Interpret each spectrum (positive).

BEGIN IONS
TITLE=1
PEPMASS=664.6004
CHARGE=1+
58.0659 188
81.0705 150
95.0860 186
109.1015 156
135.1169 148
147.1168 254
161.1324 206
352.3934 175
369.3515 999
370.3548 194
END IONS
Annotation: Composition C45H78NO2+; not identified further. Likely class: Steroids and steroid derivatives. (p = 1.00). tR 12.6 min.
Peaks:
- m/z 81.0705 C6H9+
- m/z 95.0860 C7H11+
- m/z 109.1015 C8H13+
- m/z 135.1169 C10H15+
- m/z 147.1168 C11H15+
- m/z 161.1324 C12H17+
- m/z 352.3934 C24H50N+
- m/z 369.3515 C27H45+

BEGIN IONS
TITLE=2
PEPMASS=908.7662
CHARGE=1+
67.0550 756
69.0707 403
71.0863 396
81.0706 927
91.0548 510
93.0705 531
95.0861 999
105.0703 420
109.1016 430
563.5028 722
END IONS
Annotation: Composition C58H102NO6+; not identified further. Likely class: Glycerolipids. (p = 1.00). tR 12.6 min.
Peaks:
- m/z 67.0550 C5H7+
- m/z 69.0707 C5H9+
- m/z 71.0863 C5H11+
- m/z 81.0706 C6H9+
- m/z 91.0548 C7H7+
- m/z 93.0705 C7H9+
- m/z 95.0861 C7H11+
- m/z 105.0703 C8H9+
- m/z 109.1016 C8H13+
- m/z 563.5028 C36H67O4+

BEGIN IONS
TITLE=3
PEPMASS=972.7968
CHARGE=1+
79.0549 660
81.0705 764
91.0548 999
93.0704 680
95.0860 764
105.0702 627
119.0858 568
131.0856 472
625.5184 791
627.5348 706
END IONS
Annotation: Composition C63H106NO6+; not identified further. (p = 1.00). tR 12.7 min.
Peaks:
- m/z 79.0549 C6H7+
- m/z 81.0705 C6H9+
- m/z 91.0548 C7H7+
- m/z 93.0704 C7H9+
- m/z 95.0860 C7H11+
- m/z 105.0702 C8H9+
- m/z 119.0858 C9H11+
- m/z 131.0856 C10H11+
- m/z 625.5184 C41H69O4+
- m/z 627.5348 C41H71O4+

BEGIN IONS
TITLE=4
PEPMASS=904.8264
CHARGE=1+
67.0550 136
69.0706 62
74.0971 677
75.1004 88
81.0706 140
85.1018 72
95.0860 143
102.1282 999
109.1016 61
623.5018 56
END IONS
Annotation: Composition C57H110NO6+; not identified further. Likely class: Glycerolipids. (p = 0.96). tR 12.7 min.
Peaks:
- m/z 67.0550 C5H7+
- m/z 69.0706 C5H9+
- m/z 81.0706 C6H9+
- m/z 85.1018 C6H13+
- m/z 95.0860 C7H11+
- m/z 109.1016 C8H13+

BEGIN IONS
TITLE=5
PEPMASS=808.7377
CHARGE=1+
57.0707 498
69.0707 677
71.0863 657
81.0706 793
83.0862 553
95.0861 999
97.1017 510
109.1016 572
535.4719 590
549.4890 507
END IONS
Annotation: Composition C50H98NO6+; not identified further. Likely class: Glycerolipids. (p = 0.95). tR 12.8 min.
Peaks:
- m/z 57.0707 C4H9+
- m/z 69.0707 C5H9+
- m/z 71.0863 C5H11+
- m/z 81.0706 C6H9+
- m/z 83.0862 C6H11+
- m/z 95.0861 C7H11+
- m/z 97.1017 C7H13+
- m/z 109.1016 C8H13+
- m/z 535.4719 C34H63O4+
- m/z 549.4890 C35H65O4+

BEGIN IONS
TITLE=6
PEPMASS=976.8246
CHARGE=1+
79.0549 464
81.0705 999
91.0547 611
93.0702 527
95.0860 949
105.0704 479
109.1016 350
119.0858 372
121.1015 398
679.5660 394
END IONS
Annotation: Composition C63H110NO6+; not identified further. (p = 0.99). tR 12.9 min.
Peaks:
- m/z 79.0549 C6H7+
- m/z 81.0705 C6H9+
- m/z 91.0547 C7H7+
- m/z 93.0702 C7H9+
- m/z 95.0860 C7H11+
- m/z 105.0704 C8H9+
- m/z 109.1016 C8H13+
- m/z 119.0858 C9H11+
- m/z 121.1015 C9H13+
- m/z 679.5660 C45H75O4+

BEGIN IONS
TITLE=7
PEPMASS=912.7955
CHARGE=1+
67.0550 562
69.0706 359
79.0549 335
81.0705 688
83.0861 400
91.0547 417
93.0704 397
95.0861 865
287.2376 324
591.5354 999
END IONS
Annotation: [M+NH4]+ of TG 55:5, C58H102O6 (rule-based lipid annotation). Only the total of carbons and double bonds is known. tR 13.0 min.
Peaks:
- m/z 67.0550 C5H7+
- m/z 69.0706 C5H9+
- m/z 79.0549 C6H7+
- m/z 81.0705 C6H9+
- m/z 83.0861 C6H11+
- m/z 91.0547 C7H7+
- m/z 93.0704 C7H9+
- m/z 95.0861 C7H11+
- m/z 287.2376 C20H31O+
- m/z 591.5354 C38H71O4+

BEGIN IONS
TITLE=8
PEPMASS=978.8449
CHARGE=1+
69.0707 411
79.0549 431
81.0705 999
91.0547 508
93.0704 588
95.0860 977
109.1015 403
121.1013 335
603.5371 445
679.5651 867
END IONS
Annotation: Composition C63H112NO6+; not identified further. (p = 0.99). tR 13.1 min.
Peaks:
- m/z 69.0707 C5H9+
- m/z 79.0549 C6H7+
- m/z 81.0705 C6H9+
- m/z 91.0547 C7H7+
- m/z 93.0704 C7H9+
- m/z 95.0860 C7H11+
- m/z 109.1015 C8H13+
- m/z 121.1013 C9H13+
- m/z 603.5371 C39H71O4+
- m/z 679.5651 C45H75O4+

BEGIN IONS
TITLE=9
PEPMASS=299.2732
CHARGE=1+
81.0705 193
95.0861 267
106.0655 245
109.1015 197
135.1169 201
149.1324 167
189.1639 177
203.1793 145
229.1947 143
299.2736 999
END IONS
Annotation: Composition C22H35+; not identified further. (p = 0.98). tR 13.2 min.
Peaks:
- m/z 81.0705 C6H9+
- m/z 95.0861 C7H11+
- m/z 109.1015 C8H13+ (loss of C14H22)
- m/z 135.1169 C10H15+ (loss of C12H20)
- m/z 149.1324 C11H17+ (loss of C11H18)
- m/z 189.1639 C14H21+ (loss of C8H14)
- m/z 203.1793 C15H23+ (loss of C7H12)
- m/z 229.1947 C17H25+ (loss of C5H10)
- m/z 299.2736 precursor

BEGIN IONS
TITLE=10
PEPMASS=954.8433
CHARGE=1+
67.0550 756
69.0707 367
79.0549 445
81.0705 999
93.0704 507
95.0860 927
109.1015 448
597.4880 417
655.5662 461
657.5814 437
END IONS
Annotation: Lipid: TG 58:5 (C61H108O6, [M+NH4]+). Only the total of carbons and double bonds is known. tR 13.4 min.
Peaks:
- m/z 67.0550 C5H7+
- m/z 69.0707 C5H9+
- m/z 79.0549 C6H7+
- m/z 81.0705 C6H9+
- m/z 93.0704 C7H9+
- m/z 95.0860 C7H11+
- m/z 109.1015 C8H13+
- m/z 597.4880 C39H65O4+
- m/z 655.5662 C43H75O4+
- m/z 657.5814 C43H77O4+

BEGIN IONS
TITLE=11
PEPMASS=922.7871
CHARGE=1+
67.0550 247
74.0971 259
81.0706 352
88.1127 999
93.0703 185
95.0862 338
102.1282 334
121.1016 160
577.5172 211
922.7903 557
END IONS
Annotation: Composition C59H104NO6+; not identified further. Likely class: Glycerolipids. (p = 0.96). tR 13.4 min.
Peaks:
- m/z 67.0550 C5H7+
- m/z 81.0706 C6H9+
- m/z 93.0703 C7H9+
- m/z 95.0862 C7H11+
- m/z 121.1016 C9H13+
- m/z 577.5172 C37H69O4+
- m/z 922.7903 precursor

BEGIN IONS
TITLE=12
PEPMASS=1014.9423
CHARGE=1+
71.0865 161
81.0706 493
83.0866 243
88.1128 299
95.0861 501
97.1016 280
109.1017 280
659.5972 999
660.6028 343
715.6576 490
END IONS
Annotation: Composition C65H124NO6+; not identified further. Likely class: Glycerolipids. (p = 0.99). tR 14.2 min.
Peaks:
- m/z 71.0865 C5H11+
- m/z 81.0706 C6H9+
- m/z 83.0866 C6H11+
- m/z 95.0861 C7H11+
- m/z 97.1016 C7H13+
- m/z 109.1017 C8H13+
- m/z 659.5972 C43H79O4+
- m/z 715.6576 C47H87O4+

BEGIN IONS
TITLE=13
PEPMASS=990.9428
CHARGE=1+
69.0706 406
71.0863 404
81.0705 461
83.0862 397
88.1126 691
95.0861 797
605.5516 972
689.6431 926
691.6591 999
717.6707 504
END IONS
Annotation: Composition C63H124NO6+; not identified further. Likely class: Glycerolipids. (p = 0.99). tR 14.4 min.
Peaks:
- m/z 69.0706 C5H9+
- m/z 71.0863 C5H11+
- m/z 81.0705 C6H9+
- m/z 83.0862 C6H11+
- m/z 95.0861 C7H11+
- m/z 605.5516 C39H73O4+
- m/z 689.6431 C45H85O4+
- m/z 691.6591 C45H87O4+
- m/z 717.6707 C46H87NO4+•

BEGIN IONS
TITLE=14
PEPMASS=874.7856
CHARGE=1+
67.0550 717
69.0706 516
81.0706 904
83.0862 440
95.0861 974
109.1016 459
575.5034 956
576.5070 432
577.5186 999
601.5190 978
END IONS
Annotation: Lipid: TG 52:3 (C55H100O6, [M+NH4]+). Sum composition; the individual chains are not resolved. tR 16.1 min.
Peaks:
- m/z 67.0550 C5H7+
- m/z 69.0706 C5H9+
- m/z 81.0706 C6H9+
- m/z 83.0862 C6H11+
- m/z 95.0861 C7H11+
- m/z 109.1016 C8H13+
- m/z 575.5034 C37H67O4+
- m/z 577.5186 C37H69O4+
- m/z 601.5190 C39H69O4+

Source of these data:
Sample metadata: run type: pooled QC
Dataset: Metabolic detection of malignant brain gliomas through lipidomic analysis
Tags: Malignant brain gliomas, Lipidomics
